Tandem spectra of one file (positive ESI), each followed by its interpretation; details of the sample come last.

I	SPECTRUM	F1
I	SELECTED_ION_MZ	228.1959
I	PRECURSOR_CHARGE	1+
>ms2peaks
55.055|16 [C4H7+ (C9H19NO2 lost)]
67.055|27 [C5H7+ (C8H19NO2 lost)]
69.071|21 [C5H9+ (C8H17NO2 lost)]
81.070|43 [C6H9+ (C7H17NO2 lost)]
83.086|45 [C6H11+ (C7H15NO2 lost)]
85.065|8 [C5H9O+ (C8H17NO lost)]
93.070|12 [C7H9+ (C6H17NO2 lost)]
95.086|100 [C7H11+ (C6H15NO2 lost)]
97.065|9 [C6H9O+ (C7H17NO lost)]
97.102|26 [C7H13+ (C6H13NO2 lost)]
109.102|65 [C8H13+ (C5H13NO2 lost)]
111.081|11 [C7H11O+ (C6H15NO lost)]
119.086|13 [C9H11+ (C4H15NO2 lost)]
123.117|9 [C9H15+ (C4H11NO2 lost)]
133.101|17 [C10H13+ (C3H13NO2 lost)]
137.096|9
147.117|10 [C11H15+ (C2H11NO2 lost)]
151.148|12 [C11H19+ (C2H7NO2 lost)]
175.148|61 [C13H19+ (2 H2O + NH3 lost)]
193.159|27 [C13H21O+ (H2O + NH3 lost)]
211.170|8 [C13H23O2+ (NH3 lost)]
228.197|10 [C13H26NO2+ precursor]
-> Composition C13H26NO2+; not identified further. Class: Fatty Acyls. Estimated probability 1.00. Eluted at 10.0 min.

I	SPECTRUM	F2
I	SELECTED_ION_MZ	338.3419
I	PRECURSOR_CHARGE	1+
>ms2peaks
55.055|18 [C4H7+]
57.071|42 [C4H9+]
69.071|56 [C5H9+]
71.086|31 [C5H11+]
81.071|35 [C6H9+]
83.086|65 [C6H11+]
85.102|22 [C6H13+]
95.086|40 [C7H11+]
97.065|17 [C6H9O+]
97.102|60 [C7H13+]
100.076|24 [C5H10NO+]
109.102|26 [C8H13+]
111.081|16 [C7H11O+]
111.117|30 [C8H15+]
114.092|23 [C6H12NO+]
121.102|22 [C9H13+]
123.117|16 [C9H15+]
135.117|30 [C10H15+]
149.133|23 [C11H17+ (C11H27NO lost)]
303.305|32 [C22H39+ (H2O + NH3 lost)]
321.315|42 [C22H41O+ (NH3 lost)]
338.342|100 [C22H44NO+ precursor]
-> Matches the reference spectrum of FA 22:1 amide: C22H43NO, ion [M+H]+. The chain is known only by its carbons and double bonds. (fatty acid amide). Eluted at 10.1 min.

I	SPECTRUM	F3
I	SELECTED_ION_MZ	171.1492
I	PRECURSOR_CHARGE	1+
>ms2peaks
55.055|5 [C4H7+ (C5H12N2O lost)]
72.045|56 [C3H6NO+ (C6H13N lost)]
83.086|17 [C6H11+ (C3H8N2O lost)]
88.953|17
89.071|86 [C3H9N2O+ (C6H10 lost)]
106.964|6
124.974|5
147.945|4
148.017|4
166.038|3
171.149|100 [C9H19N2O+ precursor]
-> Ion C9H19N2O+, likely [M+H]+ of C9H18N2O; structure open. Estimated probability 0.91. Eluted at 10.1 min.
Ranked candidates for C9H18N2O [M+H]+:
  3-Cyclohexyl-1,1-dimethylurea, CN(C)C(=O)NC1CCCCC1, p=25%
  not listed, p=75%

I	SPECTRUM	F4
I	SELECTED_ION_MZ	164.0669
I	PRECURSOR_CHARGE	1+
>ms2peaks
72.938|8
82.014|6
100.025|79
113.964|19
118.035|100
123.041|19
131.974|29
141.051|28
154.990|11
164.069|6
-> Unknown. Eluted at 10.1 min.

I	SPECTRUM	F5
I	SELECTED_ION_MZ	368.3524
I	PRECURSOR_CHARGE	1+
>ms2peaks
55.055|4 [C4H7+]
57.071|6 [C4H9+]
69.071|19 [C5H9+]
71.086|3 [C5H11+]
80.948|4
81.070|8 [C6H9+]
83.086|14 [C6H11+]
85.102|4 [C6H13+]
90.977|6
95.086|9 [C7H11+]
97.102|14 [C7H13+]
109.102|5 [C8H13+]
111.117|7 [C8H15+]
121.102|4 [C9H13+]
123.117|3 [C9H15+]
135.117|4 [C10H15+]
161.133|3 [C12H17+]
226.180|6 [C13H24NO2+ (C10H22 lost)]
333.279|5
350.304|7
350.342|11 [C23H44NO+ (H2O lost)]
368.353|100 [C23H46NO2+ precursor]
-> Composition C23H46NO2+; not identified further. Class: Fatty Acyls. Estimated probability 0.99. Eluted at 10.1 min.

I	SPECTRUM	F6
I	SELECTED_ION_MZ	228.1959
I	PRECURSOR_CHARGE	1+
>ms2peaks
55.055|16 [C4H7+ (C9H19NO2 lost)]
67.055|29 [C5H7+ (C8H19NO2 lost)]
69.071|21 [C5H9+ (C8H17NO2 lost)]
81.070|38 [C6H9+ (C7H17NO2 lost)]
83.086|47 [C6H11+ (C7H15NO2 lost)]
93.070|11 [C7H9+ (C6H17NO2 lost)]
95.086|100 [C7H11+ (C6H15NO2 lost)]
97.065|9 [C6H9O+ (C7H17NO lost)]
97.102|28 [C7H13+ (C6H13NO2 lost)]
107.086|7 [C8H11+ (C5H15NO2 lost)]
109.102|62 [C8H13+ (C5H13NO2 lost)]
111.081|11 [C7H11O+ (C6H15NO lost)]
119.086|16 [C9H11+ (C4H15NO2 lost)]
123.117|9 [C9H15+ (C4H11NO2 lost)]
133.101|19 [C10H13+ (C3H13NO2 lost)]
137.096|9
147.117|10 [C11H15+ (C2H11NO2 lost)]
151.148|11 [C11H19+ (C2H7NO2 lost)]
175.148|60 [C13H19+ (2 H2O + NH3 lost)]
193.159|25 [C13H21O+ (H2O + NH3 lost)]
211.170|8 [C13H23O2+ (NH3 lost)]
228.197|11 [C13H26NO2+ precursor]
-> Composition C13H26NO2+; not identified further. Class: Fatty Acyls. Estimated probability 1.00. Eluted at 10.2 min.

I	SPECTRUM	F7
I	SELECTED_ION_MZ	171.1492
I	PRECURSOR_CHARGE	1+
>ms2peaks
55.055|5 [C4H7+ (C5H12N2O lost)]
72.045|59 [C3H6NO+ (C6H13N lost)]
83.086|17 [C6H11+ (C3H8N2O lost)]
88.953|14
89.071|90 [C3H9N2O+ (C6H10 lost)]
106.964|4
147.945|5
148.019|5
171.149|100 [C9H19N2O+ precursor]
-> Ion C9H19N2O+, likely [M+H]+ of C9H18N2O; structure open. Estimated probability 0.91. Eluted at 10.2 min.
Ranked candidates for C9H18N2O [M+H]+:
  3-Cyclohexyl-1,1-dimethylurea, CN(C)C(=O)NC1CCCCC1, p=25%
  not listed, p=75%

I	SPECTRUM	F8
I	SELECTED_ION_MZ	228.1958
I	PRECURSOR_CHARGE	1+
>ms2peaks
55.055|13 [C4H7+ (C9H19NO2 lost)]
67.055|25 [C5H7+ (C8H19NO2 lost)]
69.071|20 [C5H9+ (C8H17NO2 lost)]
81.070|37 [C6H9+ (C7H17NO2 lost)]
83.086|44 [C6H11+ (C7H15NO2 lost)]
93.070|10 [C7H9+ (C6H17NO2 lost)]
95.086|100 [C7H11+ (C6H15NO2 lost)]
97.065|9 [C6H9O+ (C7H17NO lost)]
97.102|30 [C7H13+ (C6H13NO2 lost)]
107.086|8 [C8H11+ (C5H15NO2 lost)]
109.102|64 [C8H13+ (C5H13NO2 lost)]
111.081|11 [C7H11O+ (C6H15NO lost)]
119.086|14 [C9H11+ (C4H15NO2 lost)]
123.117|9 [C9H15+ (C4H11NO2 lost)]
133.101|19 [C10H13+ (C3H13NO2 lost)]
137.096|7
147.117|11 [C11H15+ (C2H11NO2 lost)]
151.148|10 [C11H19+ (C2H7NO2 lost)]
175.148|57 [C13H19+ (2 H2O + NH3 lost)]
193.159|24 [C13H21O+ (H2O + NH3 lost)]
211.170|8 [C13H23O2+ (NH3 lost)]
228.197|10 [C13H26NO2+ precursor]
-> Composition C13H26NO2+; not identified further. Class: Fatty Acyls. Estimated probability 1.00. Eluted at 10.3 min.

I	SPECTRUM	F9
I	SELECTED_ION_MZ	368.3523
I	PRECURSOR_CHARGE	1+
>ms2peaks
55.055|5 [C4H7+]
57.071|8 [C4H9+]
67.055|3 [C5H7+]
69.071|16 [C5H9+]
71.086|5 [C5H11+]
81.070|5 [C6H9+]
83.086|18 [C6H11+]
85.102|3 [C6H13+]
90.055|18 [C3H8NO2+]
90.977|4
95.086|6 [C7H11+]
97.102|15 [C7H13+]
109.101|4 [C8H13+]
111.117|9 [C8H15+]
121.101|4 [C9H13+]
125.132|3 [C9H17+]
133.101|4 [C10H13+]
141.128|3 [C9H17O+]
147.117|4 [C11H15+]
161.132|3 [C12H17+]
350.343|11 [C23H44NO+ (H2O lost)]
368.352|100 [C23H46NO2+ precursor]
-> Composition C23H46NO2+; not identified further. Class: Fatty Acyls. Estimated probability 0.99. Eluted at 10.3 min.

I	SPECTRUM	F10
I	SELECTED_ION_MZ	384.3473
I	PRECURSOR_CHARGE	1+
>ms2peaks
55.055|8 [C4H7+]
57.071|19 [C4H9+]
69.071|24 [C5H9+]
71.086|13 [C5H11+]
81.070|23 [C6H9+]
83.086|31 [C6H11+]
90.977|17
95.086|21 [C7H11+]
97.065|9 [C6H9O+]
97.101|30 [C7H13+]
100.076|14 [C5H10NO+]
109.101|14 [C8H13+]
111.117|10 [C8H15+]
114.092|11 [C6H12NO+]
121.101|13 [C9H13+]
123.117|10 [C9H15+]
125.133|10 [C9H17+]
135.117|17 [C10H15+]
149.132|12 [C11H17+]
303.305|17
321.315|31
338.342|100 [C22H44NO+ (CH2O2 lost)]
-> Ion C23H46NO3+, likely [M+H]+ of C23H45NO3; structure open. Estimated probability 0.93. Eluted at 10.4 min.
Ranked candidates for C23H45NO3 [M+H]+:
  23-amino-23-oxotricosanoic acid, NC(=O)CCCCCCCCCCCCCCCCCCCCCC(=O)O, p=14%
  not listed, p=86%

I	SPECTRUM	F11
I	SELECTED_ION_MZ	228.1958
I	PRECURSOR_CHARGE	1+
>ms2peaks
55.055|16 [C4H7+ (C9H19NO2 lost)]
67.055|30 [C5H7+ (C8H19NO2 lost)]
69.071|20 [C5H9+ (C8H17NO2 lost)]
81.070|39 [C6H9+ (C7H17NO2 lost)]
83.086|45 [C6H11+ (C7H15NO2 lost)]
93.070|13 [C7H9+ (C6H17NO2 lost)]
95.086|100 [C7H11+ (C6H15NO2 lost)]
97.065|10 [C6H9O+ (C7H17NO lost)]
97.102|29 [C7H13+ (C6H13NO2 lost)]
109.102|62 [C8H13+ (C5H13NO2 lost)]
111.081|11 [C7H11O+ (C6H15NO lost)]
119.086|14 [C9H11+ (C4H15NO2 lost)]
123.117|7 [C9H15+ (C4H11NO2 lost)]
133.101|21 [C10H13+ (C3H13NO2 lost)]
137.096|8
147.117|10 [C11H15+ (C2H11NO2 lost)]
149.133|7 [C11H17+ (C2H9NO2 lost)]
151.148|9 [C11H19+ (C2H7NO2 lost)]
175.148|57 [C13H19+ (2 H2O + NH3 lost)]
193.159|26 [C13H21O+ (H2O + NH3 lost)]
211.169|9 [C13H23O2+ (NH3 lost)]
228.197|11 [C13H26NO2+ precursor]
-> Composition C13H26NO2+; not identified further. Class: Fatty Acyls. Estimated probability 1.00. Eluted at 10.4 min.

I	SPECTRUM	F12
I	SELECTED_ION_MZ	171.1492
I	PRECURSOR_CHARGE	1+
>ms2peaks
55.055|4 [C4H7+ (C5H12N2O lost)]
72.045|58 [C3H6NO+ (C6H13N lost)]
83.086|17 [C6H11+ (C3H8N2O lost)]
88.953|11
89.071|83 [C3H9N2O+ (C6H10 lost)]
147.945|5
171.149|100 [C9H19N2O+ precursor]
-> Ion C9H19N2O+, likely [M+H]+ of C9H18N2O; structure open. Estimated probability 0.91. Eluted at 10.4 min.
Ranked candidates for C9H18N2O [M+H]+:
  3-Cyclohexyl-1,1-dimethylurea, CN(C)C(=O)NC1CCCCC1, p=25%
  not listed, p=75%

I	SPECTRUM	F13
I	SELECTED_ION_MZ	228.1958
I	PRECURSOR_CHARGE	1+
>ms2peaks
55.055|14 [C4H7+ (C9H19NO2 lost)]
67.055|27 [C5H7+ (C8H19NO2 lost)]
69.071|20 [C5H9+ (C8H17NO2 lost)]
81.070|38 [C6H9+ (C7H17NO2 lost)]
83.086|47 [C6H11+ (C7H15NO2 lost)]
93.070|11 [C7H9+ (C6H17NO2 lost)]
95.086|100 [C7H11+ (C6H15NO2 lost)]
97.065|9 [C6H9O+ (C7H17NO lost)]
97.102|30 [C7H13+ (C6H13NO2 lost)]
109.102|60 [C8H13+ (C5H13NO2 lost)]
111.081|13 [C7H11O+ (C6H15NO lost)]
119.086|15 [C9H11+ (C4H15NO2 lost)]
123.117|10 [C9H15+ (C4H11NO2 lost)]
133.101|20 [C10H13+ (C3H13NO2 lost)]
137.096|9
147.117|12 [C11H15+ (C2H11NO2 lost)]
149.133|9 [C11H17+ (C2H9NO2 lost)]
151.148|12 [C11H19+ (C2H7NO2 lost)]
175.148|60 [C13H19+ (2 H2O + NH3 lost)]
193.159|22 [C13H21O+ (H2O + NH3 lost)]
211.169|9 [C13H23O2+ (NH3 lost)]
228.197|10 [C13H26NO2+ precursor]
-> Composition C13H26NO2+; not identified further. Class: Fatty Acyls. Estimated probability 1.00. Eluted at 10.5 min.

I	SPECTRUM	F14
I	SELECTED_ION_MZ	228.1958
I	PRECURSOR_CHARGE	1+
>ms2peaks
55.055|17 [C4H7+ (C9H19NO2 lost)]
67.055|28 [C5H7+ (C8H19NO2 lost)]
69.071|20 [C5H9+ (C8H17NO2 lost)]
81.070|44 [C6H9+ (C7H17NO2 lost)]
83.086|46 [C6H11+ (C7H15NO2 lost)]
85.065|7 [C5H9O+ (C8H17NO lost)]
93.070|11 [C7H9+ (C6H17NO2 lost)]
95.086|100 [C7H11+ (C6H15NO2 lost)]
97.065|8 [C6H9O+ (C7H17NO lost)]
97.102|28 [C7H13+ (C6H13NO2 lost)]
107.086|7 [C8H11+ (C5H15NO2 lost)]
109.102|64 [C8H13+ (C5H13NO2 lost)]
111.081|12 [C7H11O+ (C6H15NO lost)]
119.086|14 [C9H11+ (C4H15NO2 lost)]
123.117|9 [C9H15+ (C4H11NO2 lost)]
133.101|16 [C10H13+ (C3H13NO2 lost)]
137.096|8
147.117|12 [C11H15+ (C2H11NO2 lost)]
151.148|11 [C11H19+ (C2H7NO2 lost)]
175.148|60 [C13H19+ (2 H2O + NH3 lost)]
193.159|27 [C13H21O+ (H2O + NH3 lost)]
228.198|11 [C13H26NO2+ precursor]
-> Composition C13H26NO2+; not identified further. Class: Fatty Acyls. Estimated probability 1.00. Eluted at 10.6 min.

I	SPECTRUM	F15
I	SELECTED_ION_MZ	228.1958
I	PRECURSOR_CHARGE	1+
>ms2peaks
55.055|16 [C4H7+ (C9H19NO2 lost)]
60.045|9 [C2H6NO+ (C11H20O lost)]
67.055|27 [C5H7+ (C8H19NO2 lost)]
69.071|21 [C5H9+ (C8H17NO2 lost)]
81.070|40 [C6H9+ (C7H17NO2 lost)]
83.086|41 [C6H11+ (C7H15NO2 lost)]
93.070|13 [C7H9+ (C6H17NO2 lost)]
95.086|100 [C7H11+ (C6H15NO2 lost)]
97.065|9 [C6H9O+ (C7H17NO lost)]
97.102|27 [C7H13+ (C6H13NO2 lost)]
107.086|7 [C8H11+ (C5H15NO2 lost)]
109.101|65 [C8H13+ (C5H13NO2 lost)]
111.081|10 [C7H11O+ (C6H15NO lost)]
119.086|14 [C9H11+ (C4H15NO2 lost)]
123.117|9 [C9H15+ (C4H11NO2 lost)]
133.101|20 [C10H13+ (C3H13NO2 lost)]
137.096|10
147.117|11 [C11H15+ (C2H11NO2 lost)]
151.148|10 [C11H19+ (C2H7NO2 lost)]
175.148|63 [C13H19+ (2 H2O + NH3 lost)]
193.159|26 [C13H21O+ (H2O + NH3 lost)]
228.197|10 [C13H26NO2+ precursor]
-> Composition C13H26NO2+; not identified further. Class: Fatty Acyls. Estimated probability 1.00. Eluted at 10.7 min.

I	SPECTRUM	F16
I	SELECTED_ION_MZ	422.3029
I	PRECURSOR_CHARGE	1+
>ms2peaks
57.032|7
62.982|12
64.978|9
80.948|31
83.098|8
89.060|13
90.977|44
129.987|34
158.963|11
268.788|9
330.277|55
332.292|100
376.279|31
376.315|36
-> Unknown. Eluted at 10.8 min.

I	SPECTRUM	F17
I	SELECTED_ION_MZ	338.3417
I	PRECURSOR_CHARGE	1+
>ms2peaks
55.055|16 [C4H7+]
57.071|45 [C4H9+]
69.071|54 [C5H9+]
71.086|32 [C5H11+]
81.070|32 [C6H9+]
83.086|60 [C6H11+]
85.102|15 [C6H13+]
95.086|34 [C7H11+]
97.065|15 [C6H9O+]
97.102|61 [C7H13+]
100.076|20 [C5H10NO+]
109.102|24 [C8H13+]
111.081|17 [C7H11O+]
111.117|31 [C8H15+]
114.092|20 [C6H12NO+]
121.102|22 [C9H13+]
123.117|14 [C9H15+]
135.117|27 [C10H15+]
149.133|18 [C11H17+ (C11H27NO lost)]
303.305|30 [C22H39+ (H2O + NH3 lost)]
321.315|38 [C22H41O+ (NH3 lost)]
338.342|100 [C22H44NO+ precursor]
-> Composition C22H44NO+; not identified further. Class: Fatty Acyls. Estimated probability 1.00. Eluted at 10.8 min.

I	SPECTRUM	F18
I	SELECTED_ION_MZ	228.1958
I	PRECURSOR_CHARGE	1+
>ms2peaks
55.055|16 [C4H7+ (C9H19NO2 lost)]
57.071|9 [C4H9+ (C9H17NO2 lost)]
67.055|26 [C5H7+ (C8H19NO2 lost)]
69.071|21 [C5H9+ (C8H17NO2 lost)]
81.070|45 [C6H9+ (C7H17NO2 lost)]
83.086|43 [C6H11+ (C7H15NO2 lost)]
88.076|15 [C4H10NO+ (C9H16O lost)]
93.070|11 [C7H9+ (C6H17NO2 lost)]
95.086|100 [C7H11+ (C6H15NO2 lost)]
97.065|10 [C6H9O+ (C7H17NO lost)]
97.102|28 [C7H13+ (C6H13NO2 lost)]
109.101|67 [C8H13+ (C5H13NO2 lost)]
111.081|10 [C7H11O+ (C6H15NO lost)]
119.086|16 [C9H11+ (C4H15NO2 lost)]
123.117|10 [C9H15+ (C4H11NO2 lost)]
133.101|18 [C10H13+ (C3H13NO2 lost)]
147.117|10 [C11H15+ (C2H11NO2 lost)]
149.133|7 [C11H17+ (C2H9NO2 lost)]
151.148|10 [C11H19+ (C2H7NO2 lost)]
175.148|59 [C13H19+ (2 H2O + NH3 lost)]
193.159|26 [C13H21O+ (H2O + NH3 lost)]
228.199|11
-> Composition C13H26NO2+; not identified further. Class: Fatty Acyls. Estimated probability 1.00. Eluted at 10.8 min.

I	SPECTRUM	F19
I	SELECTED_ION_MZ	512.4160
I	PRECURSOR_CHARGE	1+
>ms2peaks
57.071|9 [C4H9+]
59.050|7 [C3H7O+]
71.086|13 [C5H11+]
85.102|13 [C6H13+]
89.060|100 [C4H9O2+]
107.071|5 [C4H11O3+]
130.086|5
133.086|70 [C6H13O3+]
177.112|19 [C8H17O4+]
239.150|5 [C10H23O6+]
327.201|34 [C14H31O8+ (C12H27N lost)]
-> Composition C26H58NO8+; not identified further. Class: Organooxygen compounds. Estimated probability 0.99. Eluted at 11.0 min.

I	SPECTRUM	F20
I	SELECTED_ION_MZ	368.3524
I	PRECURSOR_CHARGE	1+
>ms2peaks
55.055|6 [C4H7+]
57.071|7 [C4H9+]
67.055|3 [C5H7+]
69.071|17 [C5H9+]
71.086|4 [C5H11+]
81.070|7 [C6H9+]
83.086|20 [C6H11+]
85.102|2 [C6H13+]
93.070|2 [C7H9+]
95.086|8 [C7H11+]
97.102|17 [C7H13+]
109.102|4 [C8H13+]
111.117|11 [C8H15+]
121.101|4 [C9H13+]
123.117|3 [C9H15+]
125.133|3 [C9H17+]
135.117|3 [C10H15+]
149.132|3 [C11H17+]
322.309|8
333.316|3 [C23H41O+ (H2O + NH3 lost)]
350.341|15
368.352|100 [C23H46NO2+ precursor]
-> Composition C23H46NO2+; not identified further. Class: Fatty Acyls. Estimated probability 0.99. Eluted at 11.0 min.

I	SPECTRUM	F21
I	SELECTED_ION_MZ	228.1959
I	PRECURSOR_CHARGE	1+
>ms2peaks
55.055|19 [C4H7+ (C9H19NO2 lost)]
67.055|27 [C5H7+ (C8H19NO2 lost)]
69.071|20 [C5H9+ (C8H17NO2 lost)]
81.070|40 [C6H9+ (C7H17NO2 lost)]
83.086|42 [C6H11+ (C7H15NO2 lost)]
93.070|11 [C7H9+ (C6H17NO2 lost)]
95.086|100 [C7H11+ (C6H15NO2 lost)]
97.065|8 [C6H9O+ (C7H17NO lost)]
97.102|29 [C7H13+ (C6H13NO2 lost)]
107.086|8 [C8H11+ (C5H15NO2 lost)]
109.102|63 [C8H13+ (C5H13NO2 lost)]
111.081|10 [C7H11O+ (C6H15NO lost)]
119.086|16 [C9H11+ (C4H15NO2 lost)]
123.117|8 [C9H15+ (C4H11NO2 lost)]
133.101|19 [C10H13+ (C3H13NO2 lost)]
137.096|8
147.117|9 [C11H15+ (C2H11NO2 lost)]
151.148|10 [C11H19+ (C2H7NO2 lost)]
175.148|65 [C13H19+ (2 H2O + NH3 lost)]
193.159|30 [C13H21O+ (H2O + NH3 lost)]
211.169|9 [C13H23O2+ (NH3 lost)]
228.197|12 [C13H26NO2+ precursor]
-> Composition C13H26NO2+; not identified further. Class: Fatty Acyls. Estimated probability 1.00. Eluted at 11.0 min.

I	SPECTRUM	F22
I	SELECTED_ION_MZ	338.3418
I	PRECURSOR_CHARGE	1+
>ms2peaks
57.071|39 [C4H9+]
67.055|14 [C5H7+]
69.071|51 [C5H9+]
71.086|32 [C5H11+]
81.070|35 [C6H9+]
83.086|63 [C6H11+]
85.102|19 [C6H13+]
95.086|35 [C7H11+]
97.102|56 [C7H13+]
100.076|19 [C5H10NO+]
107.086|14 [C8H11+]
109.102|25 [C8H13+]
111.081|15 [C7H11O+]
111.117|28 [C8H15+]
114.092|20 [C6H12NO+]
121.101|25 [C9H13+]
123.117|14 [C9H15+]
135.117|25 [C10H15+]
149.133|19 [C11H17+ (C11H27NO lost)]
303.305|29
321.315|35
338.342|100 [C22H44NO+ precursor]
-> Composition C22H44NO+; not identified further. Class: Fatty Acyls. Estimated probability 1.00. Eluted at 11.0 min.

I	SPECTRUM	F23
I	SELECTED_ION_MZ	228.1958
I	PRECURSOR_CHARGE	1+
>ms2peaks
55.055|16 [C4H7+ (C9H19NO2 lost)]
60.045|9 [C2H6NO+ (C11H20O lost)]
67.055|29 [C5H7+ (C8H19NO2 lost)]
69.071|22 [C5H9+ (C8H17NO2 lost)]
81.070|46 [C6H9+ (C7H17NO2 lost)]
83.086|47 [C6H11+ (C7H15NO2 lost)]
93.070|12 [C7H9+ (C6H17NO2 lost)]
95.086|100 [C7H11+ (C6H15NO2 lost)]
97.065|10 [C6H9O+ (C7H17NO lost)]
97.102|33 [C7H13+ (C6H13NO2 lost)]
107.086|8 [C8H11+ (C5H15NO2 lost)]
109.101|68 [C8H13+ (C5H13NO2 lost)]
111.081|13 [C7H11O+ (C6H15NO lost)]
119.086|17 [C9H11+ (C4H15NO2 lost)]
123.117|9 [C9H15+ (C4H11NO2 lost)]
133.101|20 [C10H13+ (C3H13NO2 lost)]
137.096|10
147.117|10 [C11H15+ (C2H11NO2 lost)]
151.148|10 [C11H19+ (C2H7NO2 lost)]
175.148|61 [C13H19+ (2 H2O + NH3 lost)]
193.159|28 [C13H21O+ (H2O + NH3 lost)]
228.198|12 [C13H26NO2+ precursor]
-> Composition C13H26NO2+; not identified further. Class: Fatty Acyls. Estimated probability 1.00. Eluted at 11.1 min.

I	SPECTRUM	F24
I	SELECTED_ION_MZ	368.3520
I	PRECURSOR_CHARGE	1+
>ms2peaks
55.055|5 [C4H7+]
57.071|5 [C4H9+]
67.055|2 [C5H7+]
69.071|14 [C5H9+]
71.086|3 [C5H11+]
81.070|4 [C6H9+]
83.086|15 [C6H11+]
85.101|2 [C6H13+]
95.086|4 [C7H11+]
97.102|17 [C7H13+]
109.102|4 [C8H13+]
111.117|6 [C8H15+]
121.101|2 [C9H13+]
125.096|2 [C8H13O+]
125.133|2 [C9H17+]
133.101|2 [C10H13+]
135.117|2 [C10H15+]
142.159|2 [C9H20N+]
179.143|2 [C12H19O+ (C11H27NO lost)]
333.315|2
350.342|11 [C23H44NO+ (H2O lost)]
368.352|100 [C23H46NO2+ precursor]
-> Composition C23H46NO2+; not identified further. Class: Fatty Acyls. Estimated probability 0.99. Eluted at 11.2 min.

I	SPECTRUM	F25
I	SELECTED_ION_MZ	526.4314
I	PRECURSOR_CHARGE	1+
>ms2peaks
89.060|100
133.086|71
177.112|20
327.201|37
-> Ion C27H60NO8+, likely [M+NH4]+ of C27H56O8; structure open. Class: Organooxygen compounds. Estimated probability 0.99. Eluted at 11.2 min.
Ranked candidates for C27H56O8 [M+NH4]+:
  CCCCCCCCCCCCCOCCOCCOCCOCCOCCOCCOCCO, p=19%
  CCCCCCCCCCCC(C)OCCOCCOCCOCCOCCOCCOCCO (in silico), p=10%
  not listed, p=71%

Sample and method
Run type: blank
Method: laboratory 7
Project: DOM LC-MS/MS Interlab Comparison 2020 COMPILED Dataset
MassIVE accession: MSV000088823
